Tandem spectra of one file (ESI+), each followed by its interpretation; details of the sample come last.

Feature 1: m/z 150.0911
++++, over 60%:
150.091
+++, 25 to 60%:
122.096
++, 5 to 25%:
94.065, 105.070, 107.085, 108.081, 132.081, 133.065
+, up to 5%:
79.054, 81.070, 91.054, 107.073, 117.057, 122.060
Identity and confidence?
Ion formula C9H12NO+; adduct and structure open. (p = 1.00). Retention time: 3.0 min.
Peak assignments: 79.054 C6H7+ (C3H5NO lost); 81.070 C6H9+ (C3H3NO lost); 91.054 C7H7+ (C2H5NO lost); 94.065 C6H8N+ (C3H4O lost); 105.070 C8H9+ (CH3NO lost); 107.085 C8H11+ (HNCO lost); 108.081 C7H10N+ (C2H2O lost); 117.057 C8H7N+•; 122.060 C7H8NO+ (C2H4 lost); 122.096 C8H12N+ (CO lost); 132.081 C9H10N+ (H2O lost); 133.065 C9H9O+ (NH3 lost); 150.091 C9H12NO+ precursor

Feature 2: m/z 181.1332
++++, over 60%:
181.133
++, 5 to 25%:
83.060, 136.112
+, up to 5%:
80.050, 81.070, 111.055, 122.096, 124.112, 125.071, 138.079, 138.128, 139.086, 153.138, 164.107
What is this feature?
Ion C10H17N2O+, likely [M+H]+ of C10H16N2O; structure open. (p = 0.80). Retention time: 2.7 min.
Peak assignments: 80.050 C5H6N+ (C5H11NO lost); 81.070 C6H9+ (C4H8N2O lost); 83.060 C4H7N2+ (C6H10O lost); 111.055 C5H7N2O+ (C5H10 lost); 122.096 C8H12N+ (C2H5NO lost); 124.112 C8H14N+ (C2H3NO lost); 125.071 C6H9N2O+ (C4H8 lost); 136.112 C9H14N+ (CH3NO lost); 138.079 C7H10N2O+•; 138.128 C9H16N+ (HNCO lost); 139.086 C7H11N2O+ (C3H6 lost); 153.138 C9H17N2+ (CO lost); 164.107 C10H14NO+ (NH3 lost); 181.133 C10H17N2O+ precursor

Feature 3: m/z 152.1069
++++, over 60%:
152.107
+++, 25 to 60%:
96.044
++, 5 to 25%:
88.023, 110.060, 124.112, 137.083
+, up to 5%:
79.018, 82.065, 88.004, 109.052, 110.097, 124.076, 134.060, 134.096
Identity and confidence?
Ion formula C9H14NO+; adduct and structure open. (p = 1.00). Retention time: 3.1 min.
Peak assignments: 79.018 C5H3O+ (C4H11N lost); 82.065 C5H8N+ (C4H6O lost); 96.044 C5H6NO+ (C4H8 lost); 110.060 C6H8NO+ (C3H6 lost); 110.097 C7H12N+ (C2H2O lost); 124.076 C7H10NO+ (C2H4 lost); 124.112 C8H14N+ (CO lost); 134.096 C9H12N+ (H2O lost); 137.083 C8H11NO+•; 152.107 C9H14NO+ precursor

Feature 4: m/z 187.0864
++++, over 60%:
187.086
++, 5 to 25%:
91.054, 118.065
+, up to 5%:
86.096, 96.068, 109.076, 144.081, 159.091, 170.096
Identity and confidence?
Ion C11H11N2O+, likely [M+H]+ of C11H10N2O; structure open. (p = 0.74). Retention time: 2.1 min.
Peak assignments: 91.054 C7H7+ (C4H4N2O lost); 118.065 C8H8N+ (C3H3NO lost); 144.081 C10H10N+ (HNCO lost); 159.091 C10H11N2+ (CO lost); 187.086 C11H11N2O+ precursor
Structure candidates for C11H10N2O [M+H]+, most likely first: 4-benzylidene-2-methyl-1H-imidazol-5-one, CC1=NC(=Cc2ccccc2)C(=O)N1: 42%; 2-methyl-3H-cycloocta[d]pyrimidin-4-one, Cc1nc2c(c(=O)[nH]1)C=CC=CC=C2: 4%; not listed: 54%

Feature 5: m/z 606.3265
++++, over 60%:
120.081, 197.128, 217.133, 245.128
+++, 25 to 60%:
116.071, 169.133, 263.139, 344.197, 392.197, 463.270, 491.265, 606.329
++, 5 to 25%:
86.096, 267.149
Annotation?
Ion C33H44N5O6+, likely [M+H]+ of C33H43N5O6; structure open. Class: Polypeptides. (p = 1.00). Retention time: 2.9 min.
Peak assignments: 86.096 C5H12N+; 116.071 C5H10NO2+; 120.081 C8H10N+; 169.133 C9H17N2O+; 197.128 C10H17N2O2+; 217.133 C13H17N2O+; 245.128 C14H17N2O2+; 263.139 C14H19N2O3+; 267.149 C17H19N2O+; 344.197 C19H26N3O3+; 392.197 C23H26N3O3+; 463.270 C27H35N4O3+ (C6H9NO3 lost); 491.265 C28H35N4O4+ (C5H9NO2 lost); 606.329 C33H44N5O6+ precursor
Structure candidates for C33H43N5O6 [M+H]+, most likely first: CC(C)C(N)C(=O)N1CCCC1C(=O)NC(Cc1ccccc1)C(=O)NC(Cc1ccccc1)C(=O)N1CCCC1C(=O)O (in silico): 22%; not listed: 78%

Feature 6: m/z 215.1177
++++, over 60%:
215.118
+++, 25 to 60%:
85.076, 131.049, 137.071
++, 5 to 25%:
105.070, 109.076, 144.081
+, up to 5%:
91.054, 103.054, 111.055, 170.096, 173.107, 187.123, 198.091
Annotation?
Ion C13H15N2O+, likely [M+H]+ of C13H14N2O; structure open. (p = 0.86). Retention time: 2.9 min.
Peak assignments: 85.076 C4H9N2+ (C9H6O lost); 91.054 C7H7+ (C6H8N2O lost); 103.054 C8H7+ (C5H8N2O lost); 105.070 C8H9+ (C5H6N2O lost); 109.076 C6H9N2+ (C7H6O lost); 111.055 C5H7N2O+ (C8H8 lost); 131.049 C9H7O+ (C4H8N2 lost); 137.071 C7H9N2O+ (C6H6 lost); 144.081 C10H10N+ (C3H5NO lost); 170.096 C12H12N+ (CH3NO lost); 173.107 C11H13N2+ (C2H2O lost); 187.123 C12H15N2+ (CO lost); 198.091 C13H12NO+ (NH3 lost); 215.118 C13H15N2O+ precursor

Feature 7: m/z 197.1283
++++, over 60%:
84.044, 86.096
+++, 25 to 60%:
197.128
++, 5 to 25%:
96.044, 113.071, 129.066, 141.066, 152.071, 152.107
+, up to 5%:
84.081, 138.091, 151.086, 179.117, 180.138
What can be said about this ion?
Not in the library, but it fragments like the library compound (C=CC=CC(=O)NCCCCCN) offset by +13.9793 = +O -H2. Formula C10H16N2O2, [M+H]+. Probably CH2 oxidized to a carbonyl; the site is not known. The link is tentative. Retention time: 1.9 min.
Peak assignments: 84.044 C4H6NO+ (C6H11NO lost); 84.081 C5H10N+ (C5H7NO2 lost); 86.096 C5H12N+ (C5H5NO2 lost); 96.044 C5H6NO+ (C5H11NO lost); 113.071 C5H9N2O+ (C5H8O lost); 138.091 C8H12NO+ (C2H5NO lost); 141.066 C6H9N2O2+ (C4H8 lost); 151.086 C8H11N2O+ (C2H6O lost); 152.071 C8H10NO2+ (C2H7N lost); 152.107 C9H14NO+ (CH3NO lost); 179.117 C10H15N2O+ (H2O lost); 197.128 C10H17N2O2+ precursor

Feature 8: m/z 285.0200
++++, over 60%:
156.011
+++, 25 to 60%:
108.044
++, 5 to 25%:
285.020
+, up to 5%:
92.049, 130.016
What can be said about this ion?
Level 2: Sulfachloropyridazine | C10H9ClN4O2S | [M+H]+ | c1cc(S(=O)(=O)Nc2ccc(Cl)nn2)ccc1N. Retention time: 2.3 min.
Peak assignments: 92.049 C6H6N+ (*c1ccc(N)cc1); 108.044 C6H6NO+ (C4H4ClN3OS lost); 130.016 C4H5ClN3+ (*Nc1ccc(Cl)nn1); 156.011 C6H6NO2S+ (*S(=O)(=O)c1ccc(N)cc1); 285.020 C10H10ClN4O2S+ precursor

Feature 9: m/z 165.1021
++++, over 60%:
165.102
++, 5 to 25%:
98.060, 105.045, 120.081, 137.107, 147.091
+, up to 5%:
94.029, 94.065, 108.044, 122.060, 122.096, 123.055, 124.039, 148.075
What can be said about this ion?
Ion formula C9H13N2O+; adduct and structure open. (p = 0.99). Retention time: 2.5 min.
Peak assignments: 94.029 C5H4NO+ (C4H9N lost); 94.065 C6H8N+ (C3H5NO lost); 98.060 C5H8NO+ (C4H5N lost); 105.045 C6H5N2+ (C3H8O lost); 108.044 C6H6NO+ (C3H7N lost); 120.081 C8H10N+ (CH3NO lost); 122.060 C7H8NO+ (C2H5N lost); 122.096 C8H12N+ (HNCO lost); 123.055 C6H7N2O+ (C3H6 lost); 137.107 C8H13N2+ (CO lost); 147.091 C9H11N2+ (H2O lost); 148.075 C9H10NO+ (NH3 lost); 165.102 C9H13N2O+ precursor

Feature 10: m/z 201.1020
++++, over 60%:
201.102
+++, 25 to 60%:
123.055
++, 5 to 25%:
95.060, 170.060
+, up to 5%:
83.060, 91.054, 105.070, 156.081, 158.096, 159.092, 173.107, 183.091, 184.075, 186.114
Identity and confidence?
Ion formula C12H13N2O+; adduct and structure open. (p = 0.99). Retention time: 2.6 min.
Peak assignments: 83.060 C4H7N2+ (C8H6O lost); 91.054 C7H7+ (C5H6N2O lost); 95.060 C5H7N2+ (C7H6O lost); 105.070 C8H9+ (C4H4N2O lost); 123.055 C6H7N2O+ (C6H6 lost); 156.081 C11H10N+ (CH3NO lost); 158.096 C11H12N+ (HNCO lost); 159.092 C10H11N2+ (C2H2O lost); 170.060 C11H8NO+ (CH5N lost); 173.107 C11H13N2+ (CO lost); 183.091 C12H11N2+ (H2O lost); 184.075 C12H10NO+ (NH3 lost); 201.102 C12H13N2O+ precursor

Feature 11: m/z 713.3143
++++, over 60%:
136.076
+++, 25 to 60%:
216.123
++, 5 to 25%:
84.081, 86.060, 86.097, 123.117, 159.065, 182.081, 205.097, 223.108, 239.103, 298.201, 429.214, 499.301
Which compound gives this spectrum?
Ion C34H45N6O11+, likely [M+H]+ of C34H44N6O11; structure open. (p = 0.90). Retention time: 2.4 min.
Peak assignments: 84.081 C5H10N+; 86.060 C4H8NO+; 86.097 C5H12N+; 123.117 C9H15+; 136.076 C8H10NO+; 159.065 C7H11O4+; 182.081 C9H12NO3+; 205.097 C11H13N2O2+; 216.123 C10H18NO4+; 223.108 C11H15N2O3+; 239.103 C11H15N2O4+; 298.201 C16H28NO4+
Structure candidates for C34H44N6O11 [M+H]+, most likely first: CC(C)CC(NC(=O)C1CCC(=O)N1)C(=O)NC(CO)C(=O)NC(Cc1ccc(O)cc1)C(=O)NCC(=O)NC(Cc1ccc(O)cc1)C(=O)O (in silico): 14%; CCC(C)C(NC(=O)C1CCC(=O)N1)C(=O)NC(CO)C(=O)NC(Cc1ccc(O)cc1)C(=O)NCC(=O)NC(Cc1ccc(O)cc1)C(=O)O (in silico): 4%; not listed: 82%

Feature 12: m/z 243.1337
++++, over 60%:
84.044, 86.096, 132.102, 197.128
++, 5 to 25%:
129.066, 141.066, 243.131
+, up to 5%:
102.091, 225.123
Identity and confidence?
Ion formula C11H19N2O4+; adduct and structure open. Class: Carboxylic acids and derivatives. (p = 1.00). Retention time: 1.9 min.
Peak assignments: 84.044 C4H6NO+ (C7H13NO3 lost); 86.096 C5H12N+ (C6H7NO4 lost); 129.066 C5H9N2O2+ (C6H10O2 lost); 132.102 C6H14NO2+ (C5H5NO2 lost); 141.066 C6H9N2O2+ (C5H10O2 lost); 197.128 C10H17N2O2+ (CH2O2 lost); 243.131 C11H19N2O4+ precursor

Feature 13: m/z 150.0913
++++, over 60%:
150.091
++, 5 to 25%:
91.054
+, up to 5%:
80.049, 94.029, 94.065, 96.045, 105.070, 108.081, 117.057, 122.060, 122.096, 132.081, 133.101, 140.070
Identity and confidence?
Ion formula C9H12NO+; adduct and structure open. Class: Benzene and substituted derivatives. (p = 1.00). Retention time: 2.0 min.
Peak assignments: 80.049 C5H6N+ (C4H6O lost); 91.054 C7H7+ (C2H5NO lost); 94.029 C5H4NO+ (C4H8 lost); 94.065 C6H8N+ (C3H4O lost); 96.045 C5H6NO+ (C4H6 lost); 105.070 C8H9+ (CH3NO lost); 108.081 C7H10N+ (C2H2O lost); 122.060 C7H8NO+ (C2H4 lost); 122.096 C8H12N+ (CO lost); 132.081 C9H10N+ (H2O lost); 150.091 C9H12NO+ precursor

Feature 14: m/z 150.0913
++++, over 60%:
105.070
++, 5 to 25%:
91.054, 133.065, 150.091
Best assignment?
Ion formula C9H12NO+; adduct and structure open. Class: Benzene and substituted derivatives. (p = 1.00). Retention time: 2.1 min.
Peak assignments: 91.054 C7H7+ (C2H5NO lost); 105.070 C8H9+ (CH3NO lost); 133.065 C9H9O+ (NH3 lost); 150.091 C9H12NO+ precursor

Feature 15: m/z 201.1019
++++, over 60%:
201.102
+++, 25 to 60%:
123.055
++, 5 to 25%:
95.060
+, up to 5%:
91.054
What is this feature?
Ion C12H13N2O+, likely [M+H]+ of C12H12N2O; structure open. (p = 0.98). Retention time: 2.6 min.
Peak assignments: 95.060 C5H7N2+ (C7H6O lost); 123.055 C6H7N2O+ (C6H6 lost); 201.102 C12H13N2O+ precursor
Structure candidates for C12H12N2O [M+H]+, most likely first: 3-benzyl-5-methyl-1H-pyrazin-2-one, Cc1c[nH]c(=O)c(Cc2ccccc2)n1: 19%; Cc1cnc(Cc2ccccc2)c(=O)[nH]1 (in silico): 4%; not listed: 77%

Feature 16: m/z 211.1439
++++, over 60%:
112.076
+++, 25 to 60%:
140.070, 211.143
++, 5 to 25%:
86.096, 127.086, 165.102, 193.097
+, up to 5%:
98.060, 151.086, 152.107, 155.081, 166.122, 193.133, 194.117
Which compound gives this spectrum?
Ion C11H19N2O2+, likely [M+H]+ of C11H18N2O2; structure open. (p = 0.75). Retention time: 2.2 min.
Peak assignments: 86.096 C5H12N+ (C6H7NO2 lost); 112.076 C6H10NO+ (C5H9NO lost); 127.086 C6H11N2O+ (C5H8O lost); 140.070 C7H10NO2+ (C4H9N lost); 152.107 C9H14NO+ (C2H5NO lost); 165.102 C9H13N2O+ (C2H6O lost); 211.143 C11H19N2O2+ precursor
Structure candidates for C11H18N2O2 [M+H]+, most likely first: Cyclo(proline-leucine), CC(C)CC1NC(=O)C2CCCN2C1=O: 14%; 3-methyl-N-(2-oxoazepan-3-yl)but-2-enamide, CC(C)=CC(=O)NC1CCCCNC1=O: 4%; not listed: 82%

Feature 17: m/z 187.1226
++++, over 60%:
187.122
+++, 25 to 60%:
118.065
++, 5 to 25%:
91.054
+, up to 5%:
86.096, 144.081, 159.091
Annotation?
Ion C12H15N2+, likely [M+H]+ of C12H14N2; structure open. (p = 0.95). Retention time: 2.1 min.
Peak assignments: 91.054 C7H7+ (C5H8N2 lost); 118.065 C8H8N+ (C4H7N lost); 144.081 C10H10N+ (C2H5N lost); 159.091 C10H11N2+ (C2H4 lost); 187.122 C12H15N2+ precursor
Structure candidates for C12H14N2 [M+H]+, most likely first: C=C(C)N=CC1Cc2ccccc2N1: 15%; N-but-3-yn-2-yl-6,7-dihydro-5H-cyclopenta[b]pyridin-7-amine, C#CC(C)NC1CCc2cccnc21: 3%; not listed: 82%

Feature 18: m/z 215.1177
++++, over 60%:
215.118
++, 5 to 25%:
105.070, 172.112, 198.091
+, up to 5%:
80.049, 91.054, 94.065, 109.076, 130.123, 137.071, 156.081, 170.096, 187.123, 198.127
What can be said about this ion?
Ion formula C13H15N2O+; adduct and structure open. (p = 0.93). Retention time: 2.8 min.
Peak assignments: 80.049 C5H6N+ (C8H9NO lost); 91.054 C7H7+ (C6H8N2O lost); 94.065 C6H8N+ (C7H7NO lost); 105.070 C8H9+ (C5H6N2O lost); 109.076 C6H9N2+ (C7H6O lost); 137.071 C7H9N2O+ (C6H6 lost); 156.081 C11H10N+ (C2H5NO lost); 170.096 C12H12N+ (CH3NO lost); 172.112 C12H14N+ (HNCO lost); 187.123 C12H15N2+ (CO lost); 198.091 C13H12NO+ (NH3 lost); 215.118 C13H15N2O+ precursor

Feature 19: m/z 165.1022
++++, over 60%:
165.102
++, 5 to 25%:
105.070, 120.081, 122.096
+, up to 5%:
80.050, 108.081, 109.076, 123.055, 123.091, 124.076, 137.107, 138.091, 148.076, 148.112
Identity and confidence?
Ion formula C9H13N2O+; adduct and structure open. (p = 0.99). Retention time: 2.1 min.
Peak assignments: 80.050 C5H6N+ (C4H7NO lost); 105.070 C8H9+ (CH4N2O lost); 108.081 C7H10N+ (C2H3NO lost); 109.076 C6H9N2+ (C3H4O lost); 120.081 C8H10N+ (CH3NO lost); 122.096 C8H12N+ (HNCO lost); 123.055 C6H7N2O+ (C3H6 lost); 123.091 C7H11N2+ (C2H2O lost); 124.076 C7H10NO+ (C2H3N lost); 137.107 C8H13N2+ (CO lost); 138.091 C8H12NO+ (HCN lost); 148.076 C9H10NO+ (NH3 lost); 165.102 C9H13N2O+ precursor

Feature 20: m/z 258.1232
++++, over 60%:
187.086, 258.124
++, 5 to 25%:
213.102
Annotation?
Ion C14H16N3O2+, likely [M+H]+ of C14H15N3O2; structure open. (p = 0.78). Retention time: 2.9 min.
Peak assignments: 187.086 C11H11N2O+ (C3H5NO lost); 213.102 C13H13N2O+ (CH3NO lost); 258.124 C14H16N3O2+ precursor

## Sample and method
Organism or sample type: Homo sapiens
Mass spectrometer: Q Exactive
Preparation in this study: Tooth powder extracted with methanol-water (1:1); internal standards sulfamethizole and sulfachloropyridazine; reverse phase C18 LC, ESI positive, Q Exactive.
Run details: extract: methanol-water (1:1); clinical group: no disease reported; material: tooth powder; method: C18 reverse phase, ESI positive, Q Exactive
Dataset: phase2 1000 teeth
Keywords: Teeth, Stains
Accession: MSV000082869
